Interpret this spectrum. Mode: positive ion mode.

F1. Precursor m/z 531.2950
dominant (20-100%) at m/z 85.0648 [C5H9O+] / 113.0598 [C6H9O2+] / 123.0805 [C8H11O+] / 142.0265 [C6H6O4+•] / 267.1745 [C19H23O+] / 297.2210 [C21H29O+] / 409.2717 / 455.2430 [C27H35O6+ (loss of C3H8O2)] / 513.2849 [C30H41O7+ (loss of H2O)] / 531.2935 [C30H43O8+ (precursor)].
intermediate (5-20%) at m/z 67.0544 [C5H7+] / 95.0492 [C6H7O+] / 95.0856 [C7H11+] / 269.1902 [C19H25O+].
What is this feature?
The ion is C30H43O8+. Eluted at 5.1 min.

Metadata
Sample origin: Alternaria
Instrument: Q Exactive
Preparation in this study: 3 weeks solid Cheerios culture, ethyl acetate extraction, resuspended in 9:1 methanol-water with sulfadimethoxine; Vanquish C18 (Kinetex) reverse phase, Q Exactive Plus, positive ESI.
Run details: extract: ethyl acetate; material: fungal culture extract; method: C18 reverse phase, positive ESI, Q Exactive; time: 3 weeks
Data set: Chemical and Genetic Fungal Diversity
Accession: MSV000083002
